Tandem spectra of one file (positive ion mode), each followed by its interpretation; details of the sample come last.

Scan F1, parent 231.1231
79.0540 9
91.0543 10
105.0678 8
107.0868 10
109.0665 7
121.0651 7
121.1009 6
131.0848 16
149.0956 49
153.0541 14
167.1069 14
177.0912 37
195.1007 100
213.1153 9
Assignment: Likely formula C11H18O5 ([M+H]+, ion C11H19O5+). (p = 0.89). RT 2.3 min.
Peak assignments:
- m/z 195.1007 C11H15O3+ loss of 2 H2O
- m/z 177.0912 C11H13O2+ loss of 3 H2O
- m/z 167.1069 C10H15O2+ loss of CH2O2 + H2O
- m/z 153.0541 C8H9O3+ loss of C3H10O2
- m/z 149.0956 C10H13O+ loss of CH6O4
- m/z 131.0848 C10H11+ loss of CH8O5
- m/z 121.1009 C9H13+ loss of C2H6O5
- m/z 121.0651 C8H9O+ loss of C3H10O4
- m/z 91.0543 C7H7+ loss of C4H12O5
- m/z 79.0540 C6H7+ loss of C5H12O5

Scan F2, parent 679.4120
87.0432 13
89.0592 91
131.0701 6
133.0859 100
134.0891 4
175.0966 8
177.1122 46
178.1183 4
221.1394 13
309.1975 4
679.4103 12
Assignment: Ion formula C30H63O16+; adduct and structure open. Likely class: Organooxygen compounds. (p = 0.98). RT 2.5 min.
Peak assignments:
- m/z 679.4103 C30H63O16+ precursor
- m/z 177.1122 C8H17O4+
- m/z 175.0966 C8H15O4+
- m/z 133.0859 C6H13O3+
- m/z 131.0701 C6H11O3+
- m/z 89.0592 C4H9O2+
- m/z 87.0432 C4H7O2+

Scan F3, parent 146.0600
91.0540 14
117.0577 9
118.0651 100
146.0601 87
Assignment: Ion formula C9H8NO+; adduct and structure open. (p = 1.00). RT 2.5 min.
Peak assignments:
- m/z 146.0601 C9H8NO+ precursor
- m/z 118.0651 C8H8N+ loss of CO
- m/z 91.0540 C7H7+ loss of C2HNO

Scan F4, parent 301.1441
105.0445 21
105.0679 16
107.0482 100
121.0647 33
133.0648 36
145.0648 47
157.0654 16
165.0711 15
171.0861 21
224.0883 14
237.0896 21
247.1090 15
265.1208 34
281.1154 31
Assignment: Ion formula C18H21O4+; adduct and structure open. (p = 0.98). RT 2.6 min.
Peak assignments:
- m/z 157.0654 C11H9O+ loss of C7H12O3
- m/z 145.0648 C10H9O+ loss of C8H12O3
- m/z 133.0648 C9H9O+ loss of C9H12O3
- m/z 121.0647 C8H9O+ loss of C10H12O3
- m/z 107.0482 C7H7O+ loss of C11H14O3

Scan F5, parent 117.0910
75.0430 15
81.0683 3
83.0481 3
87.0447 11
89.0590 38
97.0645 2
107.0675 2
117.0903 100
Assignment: Likely formula C6H12O2 ([M+H]+, ion C6H13O2+). (p = 0.99). RT 2.6 min.
Chance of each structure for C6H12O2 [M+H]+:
- hexanoate, CCCCCC(=O)O, p=37%
- 4-Methylvaleric acid, CC(C)CCC(=O)O, p=7%
- 2-Methylvaleric Acid, CCCC(C)C(=O)O, p=4%
- 2,2-dimethylbutyric acid, CCC(C)(C)C(=O)O, p=3%
- 2-ethylbutyric acid, CCC(CC)C(=O)O, p=3%
- other, p=46%
Peak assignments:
- m/z 117.0903 C6H13O2+ precursor
- m/z 89.0590 C4H9O2+ loss of C2H4
- m/z 87.0447 C4H7O2+ loss of C2H6
- m/z 83.0481 C5H7O+ loss of CH6O
- m/z 75.0430 C3H7O2+ loss of C3H6

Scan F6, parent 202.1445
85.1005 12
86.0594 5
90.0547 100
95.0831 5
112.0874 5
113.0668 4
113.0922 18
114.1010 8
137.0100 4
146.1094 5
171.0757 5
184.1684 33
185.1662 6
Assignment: Likely formula C10H19NO3 ([M+H]+, ion C10H20NO3+). (p = 0.91). RT 2.7 min.
Chance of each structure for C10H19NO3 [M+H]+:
- 2-(heptanoylamino)propanoic acid, CCCCCCC(=O)NC(C)C(=O)O (in silico), p=10%
- 2-(5-methylhexanoylamino)propanoic acid, CC(C)CCCC(=O)NC(C)C(=O)O, p=8%
- other, p=82%
Peak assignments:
- m/z 90.0547 C3H8NO2+ loss of C7H12O
- m/z 86.0594 C4H8NO+ loss of C6H12O2
- m/z 85.1005 C6H13+ loss of C4H7NO3

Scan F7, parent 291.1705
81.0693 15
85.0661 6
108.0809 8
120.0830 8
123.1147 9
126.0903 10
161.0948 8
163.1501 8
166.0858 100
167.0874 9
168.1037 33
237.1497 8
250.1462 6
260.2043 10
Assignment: Likely formula C16H22N2O3 ([M+H]+, ion C16H23N2O3+). (p = 0.91). RT 2.8 min.
Peak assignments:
- m/z 166.0858 C9H12NO2+ loss of C7H11NO
- m/z 126.0903 C7H12NO+ loss of C9H11NO2
- m/z 108.0809 C7H10N+ loss of C9H13NO3
- m/z 81.0693 C6H9+

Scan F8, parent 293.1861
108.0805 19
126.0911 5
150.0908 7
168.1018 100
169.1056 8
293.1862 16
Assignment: Ion formula C16H25N2O3+; adduct and structure open. (p = 0.98). RT 2.8 min.
Peak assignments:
- m/z 293.1862 C16H25N2O3+ precursor
- m/z 168.1018 C9H14NO2+ loss of C7H11NO
- m/z 150.0908 C9H12NO+ loss of C7H13NO2
- m/z 126.0911 C7H12NO+ loss of C9H13NO2
- m/z 108.0805 C7H10N+ loss of C9H15NO3

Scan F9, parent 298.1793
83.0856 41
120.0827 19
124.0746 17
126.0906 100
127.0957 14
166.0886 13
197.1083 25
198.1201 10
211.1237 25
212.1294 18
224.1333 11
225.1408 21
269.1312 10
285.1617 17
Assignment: Not annotated. RT 2.9 min.

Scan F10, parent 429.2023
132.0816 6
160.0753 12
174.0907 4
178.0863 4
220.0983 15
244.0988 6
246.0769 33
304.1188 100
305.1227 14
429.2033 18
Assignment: Unknown. RT 2.9 min.

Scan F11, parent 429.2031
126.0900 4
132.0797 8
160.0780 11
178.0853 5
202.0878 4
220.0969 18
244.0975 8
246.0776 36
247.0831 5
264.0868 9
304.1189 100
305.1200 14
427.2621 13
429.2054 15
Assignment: No annotation. RT 2.9 min.

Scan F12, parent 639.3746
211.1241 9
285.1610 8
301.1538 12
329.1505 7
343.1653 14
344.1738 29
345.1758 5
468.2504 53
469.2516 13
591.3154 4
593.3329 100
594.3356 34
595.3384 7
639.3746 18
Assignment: Likely formula C35H50N4O7 ([M+H]+, ion C35H51N4O7+). Likely class: Tetrapyrroles and derivatives. (p = 0.91). RT 3.0 min.
Peak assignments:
- m/z 593.3329 C33H45N4O6+ loss of C2H6O
- m/z 591.3154 C33H43N4O6+ loss of C2H8O
- m/z 344.1738 C22H22N3O+
- m/z 343.1653 C19H23N2O4+
- m/z 329.1505 C18H21N2O4+
- m/z 301.1538 C17H21N2O3+

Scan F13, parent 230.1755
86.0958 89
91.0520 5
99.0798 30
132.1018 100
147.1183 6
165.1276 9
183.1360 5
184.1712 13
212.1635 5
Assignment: Likely formula C12H23NO3 ([M+H]+, ion C12H24NO3+). (p = 0.96). RT 3.0 min.
Peak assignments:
- m/z 212.1635 C12H22NO2+ loss of H2O
- m/z 165.1276 C11H17O+ loss of CH7NO2
- m/z 132.1018 C6H14NO2+ loss of C6H10O
- m/z 99.0798 C6H11O+ loss of C6H13NO2
- m/z 86.0958 C5H12N+ loss of C7H12O3

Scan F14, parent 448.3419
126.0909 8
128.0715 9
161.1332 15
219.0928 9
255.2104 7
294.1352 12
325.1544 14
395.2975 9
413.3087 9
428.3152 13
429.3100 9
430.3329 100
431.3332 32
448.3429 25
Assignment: Ion formula C27H46NO4+; adduct and structure open. (p = 0.96). RT 3.0 min.
Peak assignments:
- m/z 448.3429 C27H46NO4+ precursor
- m/z 430.3329 C27H44NO3+ loss of H2O
- m/z 255.2104 C19H27+ loss of C8H19NO4
- m/z 161.1332 C12H17+
- m/z 126.0909 C7H12NO+

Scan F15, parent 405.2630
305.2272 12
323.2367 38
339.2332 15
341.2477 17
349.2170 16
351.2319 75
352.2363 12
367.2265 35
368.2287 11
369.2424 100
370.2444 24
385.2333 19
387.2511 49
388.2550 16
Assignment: Level 3: C24H36O5 | [M+H]+ | 3a-7,12-diketo-cholanic-acid or isomer | CC(CCC(=O)O)C1CCC2C3C(=O)CC4CC(O)CCC4(C)C3CC(=O)C12C. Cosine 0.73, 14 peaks. RT 3.0 min.
Peak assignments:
- m/z 387.2511 C24H35O4+ loss of H2O
- m/z 369.2424 C24H33O3+ loss of 2 H2O
- m/z 351.2319 C24H31O2+ loss of 3 H2O
- m/z 341.2477 C23H33O2+ loss of CH2O2 + H2O
- m/z 323.2367 C23H31O+ loss of CH6O4
- m/z 305.2272 C23H29+ loss of CH8O5

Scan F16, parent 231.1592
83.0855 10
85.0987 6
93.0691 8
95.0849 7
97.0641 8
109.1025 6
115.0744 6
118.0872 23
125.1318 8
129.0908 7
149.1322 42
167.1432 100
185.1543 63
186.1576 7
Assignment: Likely formula C12H22O4 ([M+H]+, ion C12H23O4+). (p = 0.95). RT 3.0 min.
Peak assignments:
- m/z 185.1543 C11H21O2+ loss of CH2O2
- m/z 167.1432 C11H19O+ loss of CH2O2 + H2O
- m/z 149.1322 C11H17+ loss of CH6O4
- m/z 129.0908 C7H13O2+ loss of C5H10O2
- m/z 125.1318 C9H17+ loss of C3H6O4
- m/z 115.0744 C6H11O2+ loss of C6H12O2
- m/z 97.0641 C6H9O+ loss of C6H14O3
- m/z 95.0849 C7H11+ loss of C5H12O4
- m/z 93.0691 C7H9+ loss of C5H14O4
- m/z 83.0855 C6H11+ loss of C6H12O4

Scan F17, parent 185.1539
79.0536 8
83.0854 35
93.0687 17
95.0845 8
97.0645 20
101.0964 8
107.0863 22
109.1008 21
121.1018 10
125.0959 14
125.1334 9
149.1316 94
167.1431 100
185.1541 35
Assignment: Ion formula C11H21O2+; adduct and structure open. (p = 1.00) Co-elutes with F16, which gives this ion as a fragment: possibly formed in the source. RT 3.0 min.
Peak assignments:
- m/z 185.1541 C11H21O2+ precursor
- m/z 167.1431 C11H19O+ loss of H2O
- m/z 149.1316 C11H17+ loss of 2 H2O
- m/z 125.0959 C8H13O+ loss of C3H8O
- m/z 121.1018 C9H13+ loss of C2H8O2
- m/z 109.1008 C8H13+ loss of C3H8O2
- m/z 107.0863 C8H11+ loss of C3H10O2
- m/z 101.0964 C6H13O+ loss of C5H8O
- m/z 97.0645 C6H9O+ loss of C5H12O
- m/z 95.0845 C7H11+ loss of C4H10O2
- m/z 83.0854 C6H11+ loss of C5H10O2
- m/z 79.0536 C6H7+ loss of C5H14O2

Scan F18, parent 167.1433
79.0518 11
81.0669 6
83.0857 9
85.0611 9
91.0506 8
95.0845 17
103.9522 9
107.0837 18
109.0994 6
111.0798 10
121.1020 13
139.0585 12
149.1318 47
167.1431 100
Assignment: Ion formula C11H19O+; adduct and structure open. (p = 0.99). RT 3.0 min.
Peak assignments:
- m/z 167.1431 C11H19O+ precursor
- m/z 149.1318 C11H17+ loss of H2O
- m/z 121.1020 C9H13+ loss of C2H6O
- m/z 111.0798 C7H11O+ loss of C4H8
- m/z 95.0845 C7H11+ loss of C4H8O
- m/z 83.0857 C6H11+ loss of C5H8O

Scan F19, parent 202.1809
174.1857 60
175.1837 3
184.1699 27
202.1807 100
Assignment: Likely formula C11H23NO2 ([M+H]+, ion C11H24NO2+). (p = 0.94). RT 3.1 min.
Chance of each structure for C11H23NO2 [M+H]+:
- CCCCCCCCN(C=O)CCO (in silico), p=18%
- other, p=82%
Peak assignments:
- m/z 202.1807 C11H24NO2+ precursor
- m/z 184.1699 C11H22NO+ loss of H2O
- m/z 174.1857 C10H24NO+ loss of CO

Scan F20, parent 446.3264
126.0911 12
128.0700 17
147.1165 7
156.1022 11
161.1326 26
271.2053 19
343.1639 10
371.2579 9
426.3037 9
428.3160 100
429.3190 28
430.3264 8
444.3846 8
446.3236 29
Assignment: Ion formula C27H44NO4+; adduct and structure open. (p = 1.00). RT 3.2 min.
Peak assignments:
- m/z 446.3236 C27H44NO4+ precursor
- m/z 428.3160 C27H42NO3+ loss of H2O
- m/z 371.2579 C24H35O3+ loss of C3H9NO
- m/z 271.2053 C19H27O+ loss of C8H17NO3
- m/z 161.1326 C12H17+
- m/z 156.1022 C8H14NO2+
- m/z 147.1165 C11H15+
- m/z 128.0700 C6H10NO2+
- m/z 126.0911 C7H12NO+

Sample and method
Sample origin: Homo sapiens
Instrument: maXis
Run details: material: feces (swab extract); extract: 90% ethanol-water
Project: AMG Veg 500 09222016
Keywords: fecal, American Gut, plant eaters
Repository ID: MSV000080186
